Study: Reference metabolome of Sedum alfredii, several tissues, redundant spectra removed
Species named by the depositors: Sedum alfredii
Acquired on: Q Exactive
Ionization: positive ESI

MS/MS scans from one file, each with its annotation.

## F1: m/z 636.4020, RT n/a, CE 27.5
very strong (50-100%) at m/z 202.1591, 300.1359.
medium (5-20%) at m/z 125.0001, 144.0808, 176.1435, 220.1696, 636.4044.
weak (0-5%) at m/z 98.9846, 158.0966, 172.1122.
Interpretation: Formula C35H58NO7P ([M+H]+), rings plus double bonds: 8. No structure assigned.
Annotated peaks: 636.4044: C35H59NO7P+ precursor | 300.1359: C18H20O4+• | 220.1696: C14H22NO+ | 202.1591: C14H20N+ | 176.1435: C12H18N+ | 144.0808: C10H10N+ | 125.0001: C2H6O4P+

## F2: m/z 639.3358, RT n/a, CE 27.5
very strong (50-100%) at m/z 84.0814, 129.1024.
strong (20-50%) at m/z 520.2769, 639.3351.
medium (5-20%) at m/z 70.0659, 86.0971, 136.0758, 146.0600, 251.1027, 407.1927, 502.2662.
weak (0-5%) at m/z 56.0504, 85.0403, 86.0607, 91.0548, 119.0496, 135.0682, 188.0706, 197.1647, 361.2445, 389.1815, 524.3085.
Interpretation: Likely formula C29H46N6O10 ([M+H]+, ion C29H47N6O10+). Likely class: Polypeptides. Confidence 1.00.
Annotated peaks: 639.3351: C29H47N6O10+ precursor | 520.2769: C25H38N5O7+ (C4H9NO3 lost) | 251.1027: C12H15N2O4+ | 146.0600: C9H8NO+ | 136.0758: C8H10NO+ | 129.1024: C6H13N2O+ | 86.0971: C5H12N+ | 85.0403: C3H5N2O+ | 84.0814: C5H10N+ | 70.0659: C4H8N+

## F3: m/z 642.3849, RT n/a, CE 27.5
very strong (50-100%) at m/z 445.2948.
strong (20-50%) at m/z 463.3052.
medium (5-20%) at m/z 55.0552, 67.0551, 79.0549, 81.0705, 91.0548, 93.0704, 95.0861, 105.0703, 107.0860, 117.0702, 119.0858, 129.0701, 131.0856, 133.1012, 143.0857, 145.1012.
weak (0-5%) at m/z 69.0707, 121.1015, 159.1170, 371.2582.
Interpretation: Likely formula C33H52O11 ([M+NH4]+, ion C33H56NO11+). Confidence 0.93.
Annotated peaks: 445.2948: C27H41O5+ (C6H15NO6 lost) | 371.2582: C24H35O3+ | 159.1170: C12H15+ | 145.1012: C11H13+ | 143.0857: C11H11+ | 133.1012: C10H13+ | 131.0856: C10H11+ | 129.0701: C10H9+ | 121.1015: C9H13+ | 119.0858: C9H11+ | 117.0702: C9H9+ | 107.0860: C8H11+ | 105.0703: C8H9+ | 95.0861: C7H11+ | 93.0704: C7H9+ | 91.0548: C7H7+ | 81.0705: C6H9+ | 79.0549: C6H7+ | 69.0707: C5H9+ | 67.0551: C5H7+ | 55.0552: C4H7+

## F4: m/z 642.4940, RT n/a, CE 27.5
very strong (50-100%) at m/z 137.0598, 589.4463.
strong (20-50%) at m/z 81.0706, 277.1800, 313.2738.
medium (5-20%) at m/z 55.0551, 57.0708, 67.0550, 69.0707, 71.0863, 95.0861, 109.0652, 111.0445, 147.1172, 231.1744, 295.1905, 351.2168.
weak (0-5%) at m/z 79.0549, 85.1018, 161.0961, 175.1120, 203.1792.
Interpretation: Likely formula C36H64O8 ([M+NH4]+, ion C36H68NO8+). Confidence 0.91.
Annotated peaks: 589.4463: C36H61O6+ (2 H2O + NH3 lost) | 351.2168: C20H31O5+ | 313.2738: C19H37O3+ | 295.1905: C17H27O4+ | 277.1800: C17H25O3+ | 231.1744: C16H23O+ | 203.1792: C15H23+ | 175.1120: C12H15O+ | 161.0961: C11H13O+ | 147.1172: C11H15+ | 137.0598: C8H9O2+ | 111.0445: C6H7O2+ | 109.0652: C7H9O+ | 95.0861: C7H11+ | 85.1018: C6H13+ | 81.0706: C6H9+ | 79.0549: C6H7+ | 71.0863: C5H11+ | 69.0707: C5H9+ | 67.0550: C5H7+ | 57.0708: C4H9+ | 55.0551: C4H7+

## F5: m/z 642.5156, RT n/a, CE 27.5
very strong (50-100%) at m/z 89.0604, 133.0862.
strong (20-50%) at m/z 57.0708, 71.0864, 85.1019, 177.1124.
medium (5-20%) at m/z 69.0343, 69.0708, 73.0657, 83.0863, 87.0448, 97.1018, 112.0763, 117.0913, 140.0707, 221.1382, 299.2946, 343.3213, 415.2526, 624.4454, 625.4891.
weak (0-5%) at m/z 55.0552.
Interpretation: Likely formula C33H68O10 ([M+NH4]+, ion C33H72NO10+). Likely class: Organooxygen compounds. Confidence 0.95.
Annotated peaks: 625.4891: C33H69O10+ (NH3 lost) | 343.3213: C21H43O3+ | 299.2946: C19H39O2+ | 221.1382: C10H21O5+ | 177.1124: C8H17O4+ | 133.0862: C6H13O3+ | 117.0913: C6H13O2+ | 97.1018: C7H13+ | 89.0604: C4H9O2+ | 87.0448: C4H7O2+ | 85.1019: C6H13+ | 83.0863: C6H11+ | 73.0657: C4H9O+ | 71.0864: C5H11+ | 69.0708: C5H9+ | 69.0343: C4H5O+ | 57.0708: C4H9+ | 55.0552: C4H7+
Structure candidates for C33H68O10 [M+NH4]+, most likely first: CCCCCCCCCCCCCCCOCCOCCOCCOCCOCCOCCOCCOCCOCCO 30% | other 70%

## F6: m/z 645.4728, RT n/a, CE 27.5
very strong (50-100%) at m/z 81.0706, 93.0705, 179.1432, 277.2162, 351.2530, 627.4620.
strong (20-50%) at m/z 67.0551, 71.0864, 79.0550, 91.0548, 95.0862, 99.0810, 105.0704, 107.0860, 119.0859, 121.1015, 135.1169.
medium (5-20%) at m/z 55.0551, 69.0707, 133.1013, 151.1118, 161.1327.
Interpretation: Likely formula C39H64O7 ([M+H]+, ion C39H65O7+). Confidence 0.81.
Annotated peaks: 627.4620: C39H63O6+ (H2O lost) | 351.2530: C21H35O4+ | 277.2162: C18H29O2+ | 179.1432: C12H19O+ | 161.1327: C12H17+ | 151.1118: C10H15O+ | 135.1169: C10H15+ | 133.1013: C10H13+ | 121.1015: C9H13+ | 119.0859: C9H11+ | 107.0860: C8H11+ | 105.0704: C8H9+ | 99.0810: C6H11O+ | 95.0862: C7H11+ | 93.0705: C7H9+ | 91.0548: C7H7+ | 81.0706: C6H9+ | 79.0550: C6H7+ | 71.0864: C5H11+ | 69.0707: C5H9+ | 67.0551: C5H7+ | 55.0551: C4H7+

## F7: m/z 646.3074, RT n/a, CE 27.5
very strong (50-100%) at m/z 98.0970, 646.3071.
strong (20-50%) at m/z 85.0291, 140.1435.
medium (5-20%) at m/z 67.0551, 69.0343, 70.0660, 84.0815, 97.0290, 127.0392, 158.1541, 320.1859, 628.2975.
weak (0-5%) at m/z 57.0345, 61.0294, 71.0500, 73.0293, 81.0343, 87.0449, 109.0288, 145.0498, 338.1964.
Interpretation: Best ion formula, uncertain: C30H48NO14+. Confidence 0.58.
Annotated peaks: 646.3071: C30H48NO14+ precursor | 628.2975: C30H46NO13+ (H2O lost) | 338.1964: C18H28NO5+ | 320.1859: C18H26NO4+ | 158.1541: C9H20NO+ | 145.0498: C6H9O4+ | 140.1435: C9H18N+ | 127.0392: C6H7O3+ | 109.0288: C6H5O2+ | 98.0970: C6H12N+ | 97.0290: C5H5O2+ | 85.0291: C4H5O2+ | 84.0815: C5H10N+ | 81.0343: C5H5O+ | 73.0293: C3H5O2+ | 70.0660: C4H8N+ | 69.0343: C4H5O+ | 67.0551: C5H7+ | 61.0294: C2H5O2+ | 57.0345: C3H5O+

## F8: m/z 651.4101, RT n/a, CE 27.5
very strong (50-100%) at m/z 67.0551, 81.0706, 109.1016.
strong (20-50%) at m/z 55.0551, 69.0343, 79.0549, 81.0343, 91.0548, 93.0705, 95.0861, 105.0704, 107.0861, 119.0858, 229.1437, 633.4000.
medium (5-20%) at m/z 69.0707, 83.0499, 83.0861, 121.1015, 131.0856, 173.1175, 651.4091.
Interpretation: The ion is C36H59O10+. Confidence 0.99.
Annotated peaks: 651.4091: C36H59O10+ precursor | 633.4000: C36H57O9+ (H2O lost) | 229.1437: C12H21O4+ | 173.1175: C9H17O3+ | 131.0856: C10H11+ | 121.1015: C9H13+ | 119.0858: C9H11+ | 109.1016: C8H13+ | 107.0861: C8H11+ | 105.0704: C8H9+ | 95.0861: C7H11+ | 93.0705: C7H9+ | 91.0548: C7H7+ | 83.0861: C6H11+ | 83.0499: C5H7O+ | 81.0706: C6H9+ | 81.0343: C5H5O+ | 79.0549: C6H7+ | 69.0707: C5H9+ | 69.0343: C4H5O+ | 67.0551: C5H7+ | 55.0551: C4H7+

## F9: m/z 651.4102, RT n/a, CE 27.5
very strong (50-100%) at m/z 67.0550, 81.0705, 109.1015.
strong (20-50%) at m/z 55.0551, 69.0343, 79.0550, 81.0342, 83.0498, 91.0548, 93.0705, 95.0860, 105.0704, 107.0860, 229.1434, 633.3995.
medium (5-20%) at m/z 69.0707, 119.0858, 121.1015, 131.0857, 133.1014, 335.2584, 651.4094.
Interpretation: The ion is C36H59O10+. Confidence 0.99.
Annotated peaks: 651.4094: C36H59O10+ precursor | 335.2584: C21H35O3+ | 229.1434: C12H21O4+ | 133.1014: C10H13+ | 131.0857: C10H11+ | 121.1015: C9H13+ | 119.0858: C9H11+ | 109.1015: C8H13+ | 107.0860: C8H11+ | 105.0704: C8H9+ | 95.0860: C7H11+ | 93.0705: C7H9+ | 91.0548: C7H7+ | 83.0498: C5H7O+ | 81.0705: C6H9+ | 81.0342: C5H5O+ | 79.0550: C6H7+ | 69.0707: C5H9+ | 69.0343: C4H5O+ | 67.0550: C5H7+ | 55.0551: C4H7+

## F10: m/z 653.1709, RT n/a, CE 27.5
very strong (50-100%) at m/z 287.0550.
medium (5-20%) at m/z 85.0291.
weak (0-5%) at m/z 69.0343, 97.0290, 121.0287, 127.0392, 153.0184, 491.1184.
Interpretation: Likely formula C29H32O17 ([M+H]+, ion C29H33O17+). Likely class: Flavonoids. Confidence 0.98.
Annotated peaks: 287.0550: C15H11O6+ | 85.0291: C4H5O2+
Structure candidates for C29H32O17 [M+H]+, most likely first: CC(=O)OCC1OC(Oc2c(-c3ccc(O)cc3)oc3cc(OC4OC(CO)C(O)C(O)C4O)cc(O)c3c2=O)C(O)C(O)C1O 28% | Luteolin 7-(6'''-acetylallosyl-(1->2)-glucoside), CC(=O)OCC1OC(OC2C(Oc3cc(O)c4c(=O)cc(-c5ccc(O)c(O)c5)oc4c3)OC(CO)C(O)C2O)C(O)C(O)C1O 7% | other 65%

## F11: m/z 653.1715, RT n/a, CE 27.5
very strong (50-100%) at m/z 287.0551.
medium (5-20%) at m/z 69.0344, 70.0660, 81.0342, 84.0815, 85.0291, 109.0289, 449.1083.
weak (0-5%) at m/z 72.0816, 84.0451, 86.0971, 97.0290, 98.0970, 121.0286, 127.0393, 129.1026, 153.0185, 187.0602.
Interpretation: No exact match. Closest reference: kaempferol-3-O-hexoxyl-hexoside, O=c1c(OC2OC(COC3OC(CO)C(O)C(O)C3O)C(O)C(O)C2O)c(-c2ccc(O)cc2)oc2cc(O)cc(O)c12 ([M+H]+ 611.1607), shifted by +42.0106 (+C2H2O). 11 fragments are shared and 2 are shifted. Formula C29H32O17, [M+H]+. The link is tentative.
Annotated peaks: 449.1083: C21H21O11+ | 287.0551: C15H11O6+ | 187.0602: C8H11O5+ | 153.0185: C7H5O4+ | 127.0393: C6H7O3+ | 121.0286: C7H5O2+ | 109.0289: C6H5O2+ | 97.0290: C5H5O2+ | 85.0291: C4H5O2+ | 81.0342: C5H5O+ | 69.0344: C4H5O+

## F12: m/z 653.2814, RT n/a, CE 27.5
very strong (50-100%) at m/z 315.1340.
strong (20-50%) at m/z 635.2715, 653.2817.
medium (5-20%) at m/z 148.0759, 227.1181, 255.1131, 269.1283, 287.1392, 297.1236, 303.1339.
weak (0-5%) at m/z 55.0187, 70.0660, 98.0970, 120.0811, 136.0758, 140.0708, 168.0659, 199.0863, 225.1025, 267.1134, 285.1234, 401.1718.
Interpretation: Likely formula C33H40N4O10 ([M+H]+, ion C33H41N4O10+). Likely class: Tetrapyrroles and derivatives. Confidence 0.92.
Annotated peaks: 653.2817: C33H41N4O10+ precursor | 635.2715: C33H39N4O9+ (H2O lost) | 401.1718: C21H25N2O6+ | 315.1340: C17H19N2O4+ | 303.1339: C16H19N2O4+ | 297.1236: C17H17N2O3+ | 287.1392: C16H19N2O3+ | 285.1234: C16H17N2O3+ | 255.1131: C15H15N2O2+ | 227.1181: C14H15N2O+ | 225.1025: C14H13N2O+ | 168.0659: C8H10NO3+ | 148.0759: C9H10NO+
